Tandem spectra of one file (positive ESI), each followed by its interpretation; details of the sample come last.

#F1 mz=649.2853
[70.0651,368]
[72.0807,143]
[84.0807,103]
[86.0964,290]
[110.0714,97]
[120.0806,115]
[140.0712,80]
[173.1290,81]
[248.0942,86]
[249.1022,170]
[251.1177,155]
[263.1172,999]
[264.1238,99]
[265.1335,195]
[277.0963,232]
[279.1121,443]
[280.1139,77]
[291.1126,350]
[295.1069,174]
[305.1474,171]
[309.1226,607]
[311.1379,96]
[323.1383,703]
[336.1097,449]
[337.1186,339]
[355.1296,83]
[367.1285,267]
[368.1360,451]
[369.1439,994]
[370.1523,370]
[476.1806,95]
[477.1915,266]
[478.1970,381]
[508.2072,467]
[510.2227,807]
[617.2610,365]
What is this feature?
The ion is C34H41N4O9+. Another ion of the same compound would help confirm this. (p = 0.90). Elutes at 4.3 min.
Annotated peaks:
70.0651 C4H8N+
72.0807 C4H10N+
84.0807 C5H10N+
86.0964 C5H12N+
110.0714 C5H8N3+
120.0806 C8H10N+
140.0712 C7H10NO2+
173.1290 C8H17N2O2+
249.1022 C16H13N2O+
251.1177 C16H15N2O+
263.1172 C17H15N2O+
264.1238 C14H18NO4+
265.1335 C17H17N2O+
277.0963 C17H13N2O2+
279.1121 C17H15N2O2+
291.1126 C18H15N2O2+
295.1069 C17H15N2O3+
309.1226 C18H17N2O3+
311.1379 C18H19N2O3+
323.1383 C19H19N2O3+
336.1097 C19H16N2O4+•
337.1186 C19H17N2O4+
355.1296 C19H19N2O5+
367.1285 C20H19N2O5+
368.1360 C20H20N2O5+•
369.1439 C20H21N2O5+
370.1523 C20H22N2O5+•
476.1806 C26H26N3O6+
477.1915 C28H29O7+
478.1970 C26H28N3O6+
508.2072 C27H30N3O7+
510.2227 C27H32N3O7+
617.2610 C33H37N4O8+

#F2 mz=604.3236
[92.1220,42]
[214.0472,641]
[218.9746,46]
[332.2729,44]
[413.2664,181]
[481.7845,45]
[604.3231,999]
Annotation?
Likely formula C34H47NO7 ([M+Na]+, ion C34H47NNaO7+). Likely class: Steroids and steroid derivatives. Another ion of the same compound would help confirm this. (p = 0.91). Elutes at 6.9 min.
Annotated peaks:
214.0472 C10H9NNaO3+
413.2664 C24H38NaO4+
604.3231 C34H47NNaO7+ precursor

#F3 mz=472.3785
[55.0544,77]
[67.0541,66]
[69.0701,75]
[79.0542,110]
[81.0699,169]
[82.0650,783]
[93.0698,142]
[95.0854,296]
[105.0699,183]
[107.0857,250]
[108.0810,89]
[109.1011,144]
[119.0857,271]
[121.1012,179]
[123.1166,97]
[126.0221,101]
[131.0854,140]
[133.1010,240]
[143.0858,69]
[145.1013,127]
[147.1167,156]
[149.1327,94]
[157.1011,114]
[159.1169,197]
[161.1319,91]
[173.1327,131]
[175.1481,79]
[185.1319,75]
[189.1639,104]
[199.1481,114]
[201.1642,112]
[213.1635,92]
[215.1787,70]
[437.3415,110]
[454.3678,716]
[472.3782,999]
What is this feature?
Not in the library, but it fragments like a known compound (CC(=CCCC(C)C1CCC2(C)C3=CCC4C(C)(C)C(=O)CCC4(C)C3CCC12C)C(=O)O) offset by +17.0265 = +H3N. (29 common, 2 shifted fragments) That gives C30H50NO3+. The scaffold is a hypothesis. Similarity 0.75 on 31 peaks. Elutes at 6.8 min.
Annotated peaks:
55.0544 C4H7+
67.0541 C5H7+
69.0701 C5H9+
79.0542 C6H7+
81.0699 C6H9+
93.0698 C7H9+
95.0854 C7H11+
105.0699 C8H9+
107.0857 C8H11+
108.0810 C7H10N+
109.1011 C8H13+
119.0857 C9H11+
121.1012 C9H13+
123.1166 C9H15+
131.0854 C10H11+
133.1010 C10H13+
145.1013 C11H13+
147.1167 C11H15+
149.1327 C11H17+
159.1169 C12H15+
161.1319 C12H17+
173.1327 C13H17+
175.1481 C13H19+
189.1639 C14H21+
199.1481 C15H19+
201.1642 C15H21+
215.1787 C16H23+
437.3415 C30H45O2+
454.3678 C30H48NO2+
472.3782 C30H50NO3+ precursor

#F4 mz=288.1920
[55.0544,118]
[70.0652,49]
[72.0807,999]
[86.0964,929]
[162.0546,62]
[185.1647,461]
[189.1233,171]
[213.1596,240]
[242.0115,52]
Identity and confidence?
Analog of ValylIsoleucine (CCC(C)C(NC(=O)C(N)C(C)C)C(=O)O); mass difference +57.0215, +C2H3NO. 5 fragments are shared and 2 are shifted. Formula C13H25N3O4, [M+H]+. Treat the relationship as a lead only. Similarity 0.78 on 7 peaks. Elutes at 2.9 min.
Annotated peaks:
55.0544 C4H7+
70.0652 C4H8N+
72.0807 C4H10N+
86.0964 C5H12N+
185.1647 C10H21N2O+
189.1233 C8H17N2O3+

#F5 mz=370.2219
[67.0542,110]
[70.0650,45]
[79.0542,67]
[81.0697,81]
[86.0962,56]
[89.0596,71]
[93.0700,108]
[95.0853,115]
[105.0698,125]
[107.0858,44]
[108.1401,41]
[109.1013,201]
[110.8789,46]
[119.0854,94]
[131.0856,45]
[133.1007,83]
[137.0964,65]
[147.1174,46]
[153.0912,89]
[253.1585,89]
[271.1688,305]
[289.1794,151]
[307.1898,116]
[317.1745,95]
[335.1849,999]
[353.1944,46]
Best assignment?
Tentative composition C19H32NO6+. (p = 0.72). Elutes at 4.6 min.
Annotated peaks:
67.0542 C5H7+
79.0542 C6H7+
81.0697 C6H9+
89.0596 C4H9O2+
93.0700 C7H9+
95.0853 C7H11+
105.0698 C8H9+
107.0858 C8H11+
109.1013 C8H13+
119.0854 C9H11+
131.0856 C10H11+
133.1007 C10H13+
137.0964 C9H13O+
147.1174 C11H15+
153.0912 C9H13O2+
253.1585 C18H21O+
271.1688 C18H23O2+
289.1794 C18H25O3+
307.1898 C18H27O4+
317.1745 C19H25O4+
335.1849 C19H27O5+
353.1944 C19H29O6+

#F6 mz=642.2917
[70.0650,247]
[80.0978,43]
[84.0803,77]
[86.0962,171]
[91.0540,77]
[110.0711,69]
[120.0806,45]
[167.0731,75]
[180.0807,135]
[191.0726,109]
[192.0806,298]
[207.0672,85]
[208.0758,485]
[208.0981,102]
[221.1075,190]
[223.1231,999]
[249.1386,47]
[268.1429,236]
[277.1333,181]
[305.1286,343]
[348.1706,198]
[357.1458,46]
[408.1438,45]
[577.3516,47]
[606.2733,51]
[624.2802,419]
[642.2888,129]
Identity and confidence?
Likely formula C35H39N5O7 ([M+H]+, ion C35H40N5O7+). (p = 0.96). Elutes at 4.6 min.
Annotated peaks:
70.0650 C4H8N+
84.0803 C5H10N+
86.0962 C5H12N+
91.0540 C7H7+
110.0711 C5H8N3+
120.0806 C8H10N+
180.0807 C13H10N+
191.0726 C14H9N+•
192.0806 C14H10N+
207.0672 C12H7N4+
208.0758 C14H10NO+
221.1075 C15H13N2+
223.1231 C15H15N2+
249.1386 C17H17N2+
277.1333 C18H17N2O+
305.1286 C19H17N2O2+
348.1706 C21H22N3O2+
624.2802 C35H38N5O6+
642.2888 C35H40N5O7+ precursor

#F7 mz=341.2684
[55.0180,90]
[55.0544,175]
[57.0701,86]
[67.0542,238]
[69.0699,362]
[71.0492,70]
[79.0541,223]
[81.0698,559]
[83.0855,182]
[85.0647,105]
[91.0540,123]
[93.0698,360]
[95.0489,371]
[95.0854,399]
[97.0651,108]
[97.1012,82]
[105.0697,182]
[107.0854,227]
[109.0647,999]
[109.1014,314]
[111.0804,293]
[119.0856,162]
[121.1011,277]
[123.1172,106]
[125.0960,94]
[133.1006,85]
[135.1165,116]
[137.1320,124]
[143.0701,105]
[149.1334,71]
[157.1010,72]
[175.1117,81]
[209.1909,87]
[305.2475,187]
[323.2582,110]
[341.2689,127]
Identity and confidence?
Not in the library, but it fragments like FA 18:1;O2 offset by +26.0157 = +C2H2. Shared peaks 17, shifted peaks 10. Ion C20H37O4+, neutral C20H36O4. The formula is firmer than the structure. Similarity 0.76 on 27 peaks. Elutes at 5.3 min.
Annotated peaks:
55.0544 C4H7+
57.0701 C4H9+
67.0542 C5H7+
69.0699 C5H9+
71.0492 C4H7O+
79.0541 C6H7+
81.0698 C6H9+
83.0855 C6H11+
85.0647 C5H9O+
91.0540 C7H7+
93.0698 C7H9+
95.0489 C6H7O+
95.0854 C7H11+
97.0651 C6H9O+
97.1012 C7H13+
105.0697 C8H9+
107.0854 C8H11+
109.0647 C7H9O+
109.1014 C8H13+
111.0804 C7H11O+
119.0856 C9H11+
121.1011 C9H13+
123.1172 C9H15+
125.0960 C8H13O+
133.1006 C10H13+
135.1165 C10H15+
137.1320 C10H17+
157.1010 C12H13+
305.2475 C20H33O2+
341.2689 C20H37O4+ precursor

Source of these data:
Species: Mus musculus
Instrument: Q Exactive
Run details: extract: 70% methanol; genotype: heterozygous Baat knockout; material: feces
Data set: BAAT knockout mouse metabolome
MassIVE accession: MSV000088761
